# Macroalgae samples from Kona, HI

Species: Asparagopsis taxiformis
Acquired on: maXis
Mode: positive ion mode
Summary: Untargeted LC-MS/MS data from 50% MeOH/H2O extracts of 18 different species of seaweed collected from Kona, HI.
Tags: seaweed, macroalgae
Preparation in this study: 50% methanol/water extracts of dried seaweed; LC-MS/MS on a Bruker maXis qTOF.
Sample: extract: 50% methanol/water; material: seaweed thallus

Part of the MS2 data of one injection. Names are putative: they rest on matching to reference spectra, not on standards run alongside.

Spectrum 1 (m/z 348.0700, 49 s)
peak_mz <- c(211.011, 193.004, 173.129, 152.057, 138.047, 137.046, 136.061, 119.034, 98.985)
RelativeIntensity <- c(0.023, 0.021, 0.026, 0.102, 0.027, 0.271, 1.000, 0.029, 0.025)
3'-AMP, Nc1ncnc2c1ncn2C1OC(CO)C(OP(=O)(O)O)C1O or a close isomer (C10H14N5O7P, [M+H]+). Estimated probability 0.93.
Fragment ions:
- 137.046 C5H5N4O+
- 152.057 C5H6N5O+
Structure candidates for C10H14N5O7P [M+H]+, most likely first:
- 2'-Adenylic acid, Nc1ncnc2c1ncn2C1OC(CO)C(O)C1OP(=O)(O)O, p=0.30
- 3'-AMP, Nc1ncnc2c1ncn2C1OC(CO)C(OP(=O)(O)O)C1O, p=0.22
- Nc1ncnc2c1ncn2C1OC(CO)C2OP(O)(O)(O)OC21, p=0.05
- adenosine 5'-monophosphate, Nc1ncnc2c1ncn2C1OC(COP(=O)(O)O)C(O)C1O, p=0.04
- Nc1ncnc2c1ncn2C1(O)OCC(OCP(=O)(O)O)C1O, p=0.04
- other, p=0.35

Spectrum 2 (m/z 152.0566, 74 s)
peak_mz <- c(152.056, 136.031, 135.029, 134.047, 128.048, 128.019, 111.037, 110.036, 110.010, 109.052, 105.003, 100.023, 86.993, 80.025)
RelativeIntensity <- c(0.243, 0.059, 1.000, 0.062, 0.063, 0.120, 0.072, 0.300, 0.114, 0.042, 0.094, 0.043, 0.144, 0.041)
The ion is C5H6N5O+. Estimated probability 1.00.
Fragment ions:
- 80.025 C3H2N3+ (loss of C2H4N2O)
- 109.052 C4H5N4+ (loss of HNCO)
- 110.036 C4H4N3O+ (loss of CH2N2)
- 134.047 C5H4N5+ (loss of H2O)
- 135.029 C5H3N4O+ (loss of NH3)
- 152.056 C5H6N5O+ precursor

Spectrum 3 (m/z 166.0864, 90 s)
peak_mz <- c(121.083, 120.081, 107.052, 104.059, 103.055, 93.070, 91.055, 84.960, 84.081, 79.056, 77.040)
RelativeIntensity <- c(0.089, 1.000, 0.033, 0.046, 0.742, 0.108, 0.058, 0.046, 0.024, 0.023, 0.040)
Level 2: Phenylalanine | C9H11NO2 | [M+H]+ | NC(Cc1ccccc1)C(=O)O A positional isomer or stereoisomer could give the same spectrum. Compound class: Organic acids and derivatives / Carboxylic acids and derivatives.
Fragment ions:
- 91.055 C7H7+ benzyl/tropylium
- 93.070 C7H9+ (*Cc1ccccc1)
- 103.055 C8H7+ (loss of CH5NO2)
- 120.081 C8H10N+ phenylalanine immonium

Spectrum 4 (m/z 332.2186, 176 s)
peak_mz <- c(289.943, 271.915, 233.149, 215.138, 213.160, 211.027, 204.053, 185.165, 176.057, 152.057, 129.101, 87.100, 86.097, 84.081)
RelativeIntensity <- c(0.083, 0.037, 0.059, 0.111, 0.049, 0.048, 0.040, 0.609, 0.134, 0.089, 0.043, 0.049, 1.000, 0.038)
Likely formula C15H29N3O5 ([M+H]+, ion C15H30N3O5+). Estimated probability 0.94.
Fragment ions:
- 86.097 C5H12N+
- 185.165 C10H21N2O+
- 213.160 C11H21N2O2+
- 233.149 C10H21N2O4+ (loss of C5H9NO)
Structure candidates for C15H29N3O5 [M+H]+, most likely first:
- Leu-Val-Thr, CC(C)CC(N)C(=O)NC(C(=O)NC(C(=O)O)C(C)O)C(C)C, p=0.09
- Val-Leu-Thr, CC(C)CC(NC(=O)C(N)C(C)C)C(=O)NC(C(=O)O)C(C)O, p=0.05
- Ile-Val-Thr, CCC(C)C(N)C(=O)NC(C(=O)NC(C(=O)O)C(C)O)C(C)C, p=0.04
- other, p=0.82

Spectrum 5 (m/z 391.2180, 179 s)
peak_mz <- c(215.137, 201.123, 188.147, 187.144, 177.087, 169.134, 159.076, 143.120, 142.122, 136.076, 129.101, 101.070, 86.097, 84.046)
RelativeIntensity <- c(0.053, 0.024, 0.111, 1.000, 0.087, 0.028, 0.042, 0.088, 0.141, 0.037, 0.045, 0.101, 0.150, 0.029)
Likely formula C16H30N4O7 ([M+H]+, ion C16H31N4O7+). Likely class: Polypeptides. Estimated probability 0.98.
Fragment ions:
- 86.097 C5H12N+
- 101.070 C4H9N2O+
- 142.122 C8H16NO+
- 159.076 C6H11N2O3+
- 177.087 C6H13N2O4+
- 187.144 C9H19N2O2+

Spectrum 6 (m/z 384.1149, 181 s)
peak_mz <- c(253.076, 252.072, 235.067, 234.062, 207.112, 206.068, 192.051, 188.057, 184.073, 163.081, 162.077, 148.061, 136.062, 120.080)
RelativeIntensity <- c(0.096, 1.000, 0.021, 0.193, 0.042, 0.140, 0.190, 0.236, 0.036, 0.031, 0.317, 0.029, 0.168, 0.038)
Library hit: S-N6-succinyladenosine; C14H17N5O8; [M+H]+; O=C(O)CC(Nc1ncnc2c1ncn2C1OC(CO)C(O)C1O)C(=O)O. Belongs to Purine nucleosides.
Fragment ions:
- 136.062 C5H6N5+ protonated adenine
- 206.068 C8H8N5O2+

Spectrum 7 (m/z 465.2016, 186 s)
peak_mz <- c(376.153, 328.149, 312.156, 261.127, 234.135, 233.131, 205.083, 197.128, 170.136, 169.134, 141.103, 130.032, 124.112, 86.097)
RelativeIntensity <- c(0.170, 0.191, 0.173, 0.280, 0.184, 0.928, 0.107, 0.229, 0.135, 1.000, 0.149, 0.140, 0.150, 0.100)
Likely formula C18H32N4O8S ([M+H]+, ion C18H33N4O8S+). Likely class: Polypeptides. Estimated probability 0.96.
Fragment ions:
- 86.097 C5H12N+
- 124.112 C8H14N+
- 130.032 C5H8NOS+
- 141.103 C7H13N2O+
- 169.134 C9H17N2O+
- 197.128 C10H17N2O2+
- 205.083 C7H13N2O5+
- 261.127 C11H21N2O3S+
- 312.156 C14H22N3O5+
- 376.153 C15H26N3O6S+ (loss of C3H7NO2)

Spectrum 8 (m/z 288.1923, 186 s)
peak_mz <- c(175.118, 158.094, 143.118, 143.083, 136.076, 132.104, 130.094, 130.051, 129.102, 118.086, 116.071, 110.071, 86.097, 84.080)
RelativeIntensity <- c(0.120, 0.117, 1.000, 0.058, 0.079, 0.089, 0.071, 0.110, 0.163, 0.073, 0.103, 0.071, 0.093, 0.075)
Likely formula C13H25N3O4 ([M+H]+, ion C13H26N3O4+). Estimated probability 0.92.
Fragment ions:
- 84.080 C5H10N+
- 86.097 C5H12N+
- 110.071 C5H8N3+
- 116.071 C5H10NO2+
- 118.086 C5H12NO2+
- 129.102 C6H13N2O+
- 136.076 C8H10NO+
- 143.083 C6H11N2O2+
- 143.118 C7H15N2O+
Structure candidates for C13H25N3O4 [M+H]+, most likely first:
- Gly-Ile-Val, CCC(C)C(NC(=O)CN)C(=O)NC(C(=O)O)C(C)C, p=0.08
- Gly-Leu-Val, CC(C)CC(NC(=O)CN)C(=O)NC(C(=O)O)C(C)C, p=0.05
- Leu-Gly-Val, CC(C)CC(N)C(=O)NCC(=O)NC(C(=O)O)C(C)C, p=0.04
- other, p=0.83
